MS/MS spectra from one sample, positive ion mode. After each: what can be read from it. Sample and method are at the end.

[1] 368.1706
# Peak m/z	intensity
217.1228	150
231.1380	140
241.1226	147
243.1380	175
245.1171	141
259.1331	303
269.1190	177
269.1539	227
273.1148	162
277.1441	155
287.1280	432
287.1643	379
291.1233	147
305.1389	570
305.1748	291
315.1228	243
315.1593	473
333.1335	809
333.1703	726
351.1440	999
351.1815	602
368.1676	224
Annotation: Ion C18H26NO7+, likely [M+NH4]+ of C18H22O7; structure open. Observed at 5.8 min.
Fragment ions: 217.1228: C14H17O2+; 231.1380: C15H19O2+; 241.1226: C16H17O2+; 243.1380: C16H19O2+; 245.1171: C15H17O3+; 259.1331: C16H19O3+; 277.1441: C16H21O4+; 287.1280: C17H19O4+; 291.1233: C16H19O5+; 305.1389: C17H21O5+; 315.1228: C18H19O5+; 333.1335: C18H21O6+; 351.1440: C18H23O7+; 368.1676: C18H26NO7+ precursor

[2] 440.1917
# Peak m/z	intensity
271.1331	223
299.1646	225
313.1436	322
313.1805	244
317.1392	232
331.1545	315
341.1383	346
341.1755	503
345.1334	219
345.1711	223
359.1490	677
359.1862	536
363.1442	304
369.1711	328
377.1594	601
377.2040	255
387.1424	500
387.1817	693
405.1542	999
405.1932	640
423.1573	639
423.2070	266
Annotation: Ion C21H30NO9+, likely [M+NH4]+ of C21H26O9; structure open. Observed at 5.7 min.
Fragment ions: 271.1331: C17H19O3+; 299.1646: C19H23O3+; 313.1436: C19H21O4+; 313.1805: C20H25O3+; 317.1392: C18H21O5+; 331.1545: C19H23O5+; 341.1383: C20H21O5+; 345.1334: C19H21O6+; 345.1711: C20H25O5+; 359.1490: C20H23O6+; 363.1442: C19H23O7+; 377.1594: C20H25O7+; 405.1542: C21H25O8+

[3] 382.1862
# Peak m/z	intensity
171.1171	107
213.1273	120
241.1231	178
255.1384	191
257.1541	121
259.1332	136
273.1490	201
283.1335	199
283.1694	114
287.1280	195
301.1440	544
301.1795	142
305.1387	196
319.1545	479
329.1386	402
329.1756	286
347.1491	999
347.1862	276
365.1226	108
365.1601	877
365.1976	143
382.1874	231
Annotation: Ion formula C19H28NO7+; adduct and structure open. Observed at 5.8 min.
Fragment ions: 171.1171: C13H15+; 213.1273: C15H17O+; 241.1231: C16H17O2+; 255.1384: C17H19O2+; 257.1541: C17H21O2+; 259.1332: C16H19O3+; 273.1490: C17H21O3+; 283.1335: C18H19O3+; 287.1280: C17H19O4+; 301.1440: C18H21O4+; 305.1387: C17H21O5+; 319.1545: C18H23O5+; 329.1386: C19H21O5+; 347.1491: C19H23O6+; 365.1601: C19H25O7+; 382.1874: C19H28NO7+ precursor

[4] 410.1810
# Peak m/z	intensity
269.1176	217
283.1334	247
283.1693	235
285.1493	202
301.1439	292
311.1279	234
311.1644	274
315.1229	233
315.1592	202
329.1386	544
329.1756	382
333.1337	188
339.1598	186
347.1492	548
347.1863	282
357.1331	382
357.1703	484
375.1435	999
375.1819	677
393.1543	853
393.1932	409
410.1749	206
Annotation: Ion C20H28NO8+, likely [M+NH4]+ of C20H24O8; structure open. Observed at 5.7 min.
Fragment ions: 269.1176: C17H17O3+; 283.1334: C18H19O3+; 283.1693: C19H23O2+; 285.1493: C18H21O3+; 301.1439: C18H21O4+; 311.1279: C19H19O4+; 315.1229: C18H19O5+; 315.1592: C19H23O4+; 329.1386: C19H21O5+; 333.1337: C18H21O6+; 347.1492: C19H23O6+; 357.1331: C20H21O6+; 375.1435: C20H23O7+; 393.1543: C20H25O8+

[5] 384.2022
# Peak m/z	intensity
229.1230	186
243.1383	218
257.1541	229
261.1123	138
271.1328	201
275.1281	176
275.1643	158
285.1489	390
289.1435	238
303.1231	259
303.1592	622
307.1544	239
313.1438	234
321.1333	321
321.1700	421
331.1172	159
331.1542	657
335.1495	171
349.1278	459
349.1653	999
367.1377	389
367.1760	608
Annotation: Ion C19H30NO7+, likely [M+NH4]+ of C19H26O7; structure open. Observed at 5.9 min.
Fragment ions: 243.1383: C16H19O2+; 257.1541: C17H21O2+; 271.1328: C17H19O3+; 275.1281: C16H19O4+; 275.1643: C17H23O3+; 285.1489: C18H21O3+; 289.1435: C17H21O4+; 303.1231: C17H19O5+; 303.1592: C18H23O4+; 307.1544: C17H23O5+; 313.1438: C19H21O4+; 321.1333: C17H21O6+; 321.1700: C18H25O5+; 331.1542: C19H23O5+; 335.1495: C18H23O6+; 349.1653: C19H25O6+; 367.1760: C19H27O7+

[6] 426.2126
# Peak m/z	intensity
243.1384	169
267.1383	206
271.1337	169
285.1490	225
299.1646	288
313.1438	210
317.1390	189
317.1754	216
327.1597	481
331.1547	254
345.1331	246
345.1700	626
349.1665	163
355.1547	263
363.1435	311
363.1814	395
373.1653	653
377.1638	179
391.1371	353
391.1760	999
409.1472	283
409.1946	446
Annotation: Ion C21H32NO8+, likely [M+NH4]+ of C21H28O8; structure open. Observed at 5.8 min.
Fragment ions: 243.1384: C16H19O2+; 267.1383: C18H19O2+; 285.1490: C18H21O3+; 299.1646: C19H23O3+; 313.1438: C19H21O4+; 317.1390: C18H21O5+; 317.1754: C19H25O4+; 327.1597: C20H23O4+; 331.1547: C19H23O5+; 345.1331: C19H21O6+; 345.1700: C20H25O5+; 355.1547: C21H23O5+; 363.1435: C19H23O7+; 363.1814: C20H27O6+; 373.1653: C21H25O6+; 391.1760: C21H27O7+

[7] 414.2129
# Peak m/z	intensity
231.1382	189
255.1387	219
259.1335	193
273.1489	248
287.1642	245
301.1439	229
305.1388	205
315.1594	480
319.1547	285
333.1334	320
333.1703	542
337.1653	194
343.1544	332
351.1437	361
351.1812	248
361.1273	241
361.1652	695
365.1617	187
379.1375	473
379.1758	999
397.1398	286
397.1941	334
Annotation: Ion C20H32NO8+, likely [M+NH4]+ of C20H28O8; structure open. Observed at 5.8 min.
Fragment ions: 231.1382: C15H19O2+; 255.1387: C17H19O2+; 273.1489: C17H21O3+; 287.1642: C18H23O3+; 301.1439: C18H21O4+; 305.1388: C17H21O5+; 315.1594: C19H23O4+; 319.1547: C18H23O5+; 333.1334: C18H21O6+; 333.1703: C19H25O5+; 337.1653: C18H25O6+; 343.1544: C20H23O5+; 351.1437: C18H23O7+; 351.1812: C19H27O6+; 361.1652: C20H25O6+; 379.1758: C20H27O7+

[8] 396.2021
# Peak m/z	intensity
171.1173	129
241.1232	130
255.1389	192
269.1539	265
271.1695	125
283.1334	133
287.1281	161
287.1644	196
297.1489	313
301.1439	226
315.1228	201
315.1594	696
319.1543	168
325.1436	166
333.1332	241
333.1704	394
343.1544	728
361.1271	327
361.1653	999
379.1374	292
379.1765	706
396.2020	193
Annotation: Ion C20H30NO7+, likely [M+NH4]+ of C20H26O7; structure open. Observed at 5.9 min.
Fragment ions: 171.1173: C13H15+; 255.1389: C17H19O2+; 269.1539: C18H21O2+; 271.1695: C18H23O2+; 283.1334: C18H19O3+; 287.1281: C17H19O4+; 287.1644: C18H23O3+; 297.1489: C19H21O3+; 301.1439: C18H21O4+; 315.1228: C18H19O5+; 315.1594: C19H23O4+; 319.1543: C18H23O5+; 325.1436: C20H21O4+; 333.1332: C18H21O6+; 333.1704: C19H25O5+; 343.1544: C20H23O5+; 361.1653: C20H25O6+; 379.1765: C20H27O7+; 396.2020: C20H30NO7+ precursor

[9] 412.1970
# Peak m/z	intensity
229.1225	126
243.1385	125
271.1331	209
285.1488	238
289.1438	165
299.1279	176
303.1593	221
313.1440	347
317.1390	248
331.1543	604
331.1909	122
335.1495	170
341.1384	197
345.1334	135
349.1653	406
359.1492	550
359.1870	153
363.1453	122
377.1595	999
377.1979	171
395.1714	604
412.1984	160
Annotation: Ion C20H30NO8+, likely [M+NH4]+ of C20H26O8; structure open. Observed at 5.7 min.
Fragment ions: 229.1225: C15H17O2+; 243.1385: C16H19O2+; 271.1331: C17H19O3+; 285.1488: C18H21O3+; 289.1438: C17H21O4+; 299.1279: C18H19O4+; 303.1593: C18H23O4+; 313.1440: C19H21O4+; 317.1390: C18H21O5+; 331.1543: C19H23O5+; 335.1495: C18H23O6+; 341.1384: C20H21O5+; 345.1334: C19H21O6+; 349.1653: C19H25O6+; 359.1492: C20H23O6+; 363.1453: C19H23O7+; 377.1595: C20H25O7+; 395.1714: C20H27O8+; 412.1984: C20H30NO8+ precursor

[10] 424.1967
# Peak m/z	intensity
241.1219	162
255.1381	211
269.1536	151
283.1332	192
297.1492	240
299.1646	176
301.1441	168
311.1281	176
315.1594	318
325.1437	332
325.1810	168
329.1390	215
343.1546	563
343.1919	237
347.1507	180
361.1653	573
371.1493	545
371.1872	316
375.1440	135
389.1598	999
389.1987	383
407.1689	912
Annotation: Ion C21H30NO8+, likely [M+NH4]+ of C21H26O8; structure open. Observed at 5.8 min.
Fragment ions: 241.1219: C16H17O2+; 255.1381: C17H19O2+; 269.1536: C18H21O2+; 283.1332: C18H19O3+; 297.1492: C19H21O3+; 299.1646: C19H23O3+; 301.1441: C18H21O4+; 311.1281: C19H19O4+; 315.1594: C19H23O4+; 325.1437: C20H21O4+; 329.1390: C19H21O5+; 343.1546: C20H23O5+; 361.1653: C20H25O6+; 371.1493: C21H23O6+; 375.1440: C20H23O7+; 389.1598: C21H25O7+

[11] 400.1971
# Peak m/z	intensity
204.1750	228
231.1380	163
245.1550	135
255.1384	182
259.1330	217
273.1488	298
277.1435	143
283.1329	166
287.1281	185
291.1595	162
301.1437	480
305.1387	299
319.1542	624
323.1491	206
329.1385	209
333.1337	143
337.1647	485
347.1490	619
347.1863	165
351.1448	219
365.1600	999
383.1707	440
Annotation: Tentative composition C19H30NO8+. This ion alone may not settle the call. Observed at 5.8 min.
Fragment ions: 204.1750: C14H22N+; 231.1380: C15H19O2+; 255.1384: C17H19O2+; 259.1330: C16H19O3+; 273.1488: C17H21O3+; 277.1435: C16H21O4+; 283.1329: C18H19O3+; 287.1281: C17H19O4+; 291.1595: C17H23O4+; 301.1437: C18H21O4+; 305.1387: C17H21O5+; 319.1542: C18H23O5+; 323.1491: C17H23O6+; 329.1385: C19H21O5+; 333.1337: C18H21O6+; 337.1647: C18H25O6+; 347.1490: C19H23O6+; 351.1448: C18H23O7+; 365.1600: C19H25O7+; 383.1707: C19H27O8+

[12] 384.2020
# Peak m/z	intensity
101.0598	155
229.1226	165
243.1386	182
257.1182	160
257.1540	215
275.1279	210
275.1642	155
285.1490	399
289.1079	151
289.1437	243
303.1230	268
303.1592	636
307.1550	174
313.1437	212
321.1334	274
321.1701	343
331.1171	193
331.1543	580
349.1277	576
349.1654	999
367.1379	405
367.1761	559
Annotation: Ion C19H30NO7+, likely [M+NH4]+ of C19H26O7; structure open. Observed at 5.7 min.
Fragment ions: 101.0598: C5H9O2+; 243.1386: C16H19O2+; 257.1182: C16H17O3+; 257.1540: C17H21O2+; 275.1279: C16H19O4+; 275.1642: C17H23O3+; 285.1490: C18H21O3+; 289.1079: C16H17O5+; 289.1437: C17H21O4+; 303.1230: C17H19O5+; 303.1592: C18H23O4+; 307.1550: C17H23O5+; 313.1437: C19H21O4+; 321.1334: C17H21O6+; 321.1701: C18H25O5+; 331.1543: C19H23O5+; 349.1654: C19H25O6+; 367.1761: C19H27O7+

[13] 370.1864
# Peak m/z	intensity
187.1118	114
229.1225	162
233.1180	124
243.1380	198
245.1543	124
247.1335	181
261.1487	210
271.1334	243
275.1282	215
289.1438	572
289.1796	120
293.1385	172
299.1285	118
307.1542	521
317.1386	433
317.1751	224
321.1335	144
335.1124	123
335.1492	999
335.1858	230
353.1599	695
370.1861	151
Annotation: Ion C18H28NO7+, likely [M+NH4]+ of C18H24O7; structure open. Observed at 5.8 min.
Fragment ions: 187.1118: C13H15O+; 229.1225: C15H17O2+; 233.1180: C14H17O3+; 243.1380: C16H19O2+; 245.1543: C16H21O2+; 247.1335: C15H19O3+; 261.1487: C16H21O3+; 271.1334: C17H19O3+; 275.1282: C16H19O4+; 289.1438: C17H21O4+; 293.1385: C16H21O5+; 299.1285: C18H19O4+; 307.1542: C17H23O5+; 317.1386: C18H21O5+; 321.1335: C17H21O6+; 335.1492: C18H23O6+; 353.1599: C18H25O7+; 370.1861: C18H28NO7+ precursor

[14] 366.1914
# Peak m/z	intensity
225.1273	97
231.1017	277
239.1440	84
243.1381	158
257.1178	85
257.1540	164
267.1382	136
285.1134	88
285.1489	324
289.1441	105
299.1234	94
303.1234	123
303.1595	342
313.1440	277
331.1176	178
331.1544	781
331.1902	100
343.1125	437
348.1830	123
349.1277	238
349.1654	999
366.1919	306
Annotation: Ion C19H28NO6+, likely [M+NH4]+ of C19H24O6; structure open. Observed at 5.7 min.
Fragment ions: 225.1273: C16H17O+; 231.1017: C14H15O3+; 239.1440: C17H19O+; 243.1381: C16H19O2+; 257.1178: C16H17O3+; 257.1540: C17H21O2+; 267.1382: C18H19O2+; 285.1134: C17H17O4+; 285.1489: C18H21O3+; 289.1441: C17H21O4+; 303.1234: C17H19O5+; 303.1595: C18H23O4+; 313.1440: C19H21O4+; 331.1544: C19H23O5+; 349.1654: C19H25O6+; 366.1919: C19H28NO6+ precursor

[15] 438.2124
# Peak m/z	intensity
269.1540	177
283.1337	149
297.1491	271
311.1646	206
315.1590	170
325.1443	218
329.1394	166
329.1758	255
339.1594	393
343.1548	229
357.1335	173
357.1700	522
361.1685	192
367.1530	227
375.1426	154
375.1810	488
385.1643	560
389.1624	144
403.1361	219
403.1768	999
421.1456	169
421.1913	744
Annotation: Ion C22H32NO8+, likely [M+NH4]+ of C22H28O8; structure open. Observed at 5.9 min.
Fragment ions: 269.1540: C18H21O2+; 297.1491: C19H21O3+; 311.1646: C20H23O3+; 315.1590: C19H23O4+; 325.1443: C20H21O4+; 329.1394: C19H21O5+; 329.1758: C20H25O4+; 339.1594: C21H23O4+; 343.1548: C20H23O5+; 357.1335: C20H21O6+; 357.1700: C21H25O5+; 375.1810: C21H27O6+; 385.1643: C22H25O6+; 403.1768: C22H27O7+

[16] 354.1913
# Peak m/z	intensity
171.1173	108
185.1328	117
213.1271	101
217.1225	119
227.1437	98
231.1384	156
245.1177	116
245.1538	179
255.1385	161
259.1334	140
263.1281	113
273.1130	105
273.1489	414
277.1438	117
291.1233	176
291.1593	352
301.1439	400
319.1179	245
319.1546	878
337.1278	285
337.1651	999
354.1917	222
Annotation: Ion C18H28NO6+, likely [M+NH4]+ of C18H24O6; structure open. Observed at 5.8 min.
Fragment ions: 171.1173: C13H15+; 185.1328: C14H17+; 213.1271: C15H17O+; 217.1225: C14H17O2+; 227.1437: C16H19O+; 231.1384: C15H19O2+; 245.1177: C15H17O3+; 245.1538: C16H21O2+; 255.1385: C17H19O2+; 259.1334: C16H19O3+; 263.1281: C15H19O4+; 273.1130: C16H17O4+; 273.1489: C17H21O3+; 277.1438: C16H21O4+; 291.1233: C16H19O5+; 291.1593: C17H23O4+; 301.1439: C18H21O4+; 319.1546: C18H23O5+; 337.1651: C18H25O6+; 354.1917: C18H28NO6+ precursor

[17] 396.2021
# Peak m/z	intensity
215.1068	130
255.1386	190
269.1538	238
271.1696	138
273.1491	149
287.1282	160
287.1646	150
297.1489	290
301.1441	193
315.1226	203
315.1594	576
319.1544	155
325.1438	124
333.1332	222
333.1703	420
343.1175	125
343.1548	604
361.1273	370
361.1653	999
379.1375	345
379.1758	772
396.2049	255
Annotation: Ion C20H30NO7+, likely [M+NH4]+ of C20H26O7; structure open. Observed at 5.8 min.
Fragment ions: 215.1068: C14H15O2+; 255.1386: C17H19O2+; 269.1538: C18H21O2+; 271.1696: C18H23O2+; 273.1491: C17H21O3+; 287.1282: C17H19O4+; 287.1646: C18H23O3+; 297.1489: C19H21O3+; 301.1441: C18H21O4+; 315.1226: C18H19O5+; 315.1594: C19H23O4+; 319.1544: C18H23O5+; 325.1438: C20H21O4+; 333.1332: C18H21O6+; 333.1703: C19H25O5+; 343.1548: C20H23O5+; 361.1653: C20H25O6+; 379.1758: C20H27O7+; 396.2049: C20H30NO7+ precursor

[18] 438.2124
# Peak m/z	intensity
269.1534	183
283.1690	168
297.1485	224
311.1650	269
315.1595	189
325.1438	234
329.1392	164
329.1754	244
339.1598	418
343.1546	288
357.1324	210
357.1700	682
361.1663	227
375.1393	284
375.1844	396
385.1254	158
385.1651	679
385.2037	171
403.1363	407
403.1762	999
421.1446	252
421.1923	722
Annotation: Ion C22H32NO8+, likely [M+NH4]+ of C22H28O8; structure open. Observed at 5.8 min.
Fragment ions: 269.1534: C18H21O2+; 283.1690: C19H23O2+; 297.1485: C19H21O3+; 311.1650: C20H23O3+; 315.1595: C19H23O4+; 325.1438: C20H21O4+; 329.1392: C19H21O5+; 329.1754: C20H25O4+; 339.1598: C21H23O4+; 343.1546: C20H23O5+; 357.1700: C21H25O5+; 361.1663: C20H25O6+; 385.1651: C22H25O6+; 403.1762: C22H27O7+

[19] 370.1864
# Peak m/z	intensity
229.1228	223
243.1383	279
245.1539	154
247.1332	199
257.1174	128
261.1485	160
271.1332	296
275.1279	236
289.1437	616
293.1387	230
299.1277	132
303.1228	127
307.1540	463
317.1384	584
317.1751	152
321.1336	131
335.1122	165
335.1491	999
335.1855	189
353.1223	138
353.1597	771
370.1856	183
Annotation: Ion C18H28NO7+, likely [M+NH4]+ of C18H24O7; structure open. Observed at 5.7 min.
Fragment ions: 229.1228: C15H17O2+; 243.1383: C16H19O2+; 245.1539: C16H21O2+; 247.1332: C15H19O3+; 257.1174: C16H17O3+; 261.1485: C16H21O3+; 271.1332: C17H19O3+; 275.1279: C16H19O4+; 289.1437: C17H21O4+; 293.1387: C16H21O5+; 299.1277: C18H19O4+; 303.1228: C17H19O5+; 307.1540: C17H23O5+; 317.1384: C18H21O5+; 321.1336: C17H21O6+; 335.1491: C18H23O6+; 353.1597: C18H25O7+; 370.1856: C18H28NO7+ precursor

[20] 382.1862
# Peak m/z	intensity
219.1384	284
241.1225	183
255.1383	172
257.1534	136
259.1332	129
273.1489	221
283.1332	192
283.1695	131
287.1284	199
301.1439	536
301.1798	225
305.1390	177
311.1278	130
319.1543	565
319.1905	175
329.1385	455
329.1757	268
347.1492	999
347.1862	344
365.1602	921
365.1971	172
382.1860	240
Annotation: Ion C19H28NO7+, likely [M+NH4]+ of C19H24O7; structure open. Observed at 5.7 min.
Fragment ions: 219.1384: C14H19O2+; 241.1225: C16H17O2+; 255.1383: C17H19O2+; 257.1534: C17H21O2+; 259.1332: C16H19O3+; 273.1489: C17H21O3+; 283.1332: C18H19O3+; 287.1284: C17H19O4+; 301.1439: C18H21O4+; 305.1390: C17H21O5+; 311.1278: C19H19O4+; 319.1543: C18H23O5+; 329.1385: C19H21O5+; 347.1492: C19H23O6+; 365.1602: C19H25O7+; 382.1860: C19H28NO7+ precursor

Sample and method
Source given for the study: Ocean Environmental Samples
MS platform: Q Exactive
Study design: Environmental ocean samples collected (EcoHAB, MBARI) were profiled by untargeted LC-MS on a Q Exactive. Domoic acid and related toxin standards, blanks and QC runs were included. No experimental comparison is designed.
This injection: method: Q Exactive
Data set: 220420 EcoHABMBARI0421 EnvMetabOrbi
Repository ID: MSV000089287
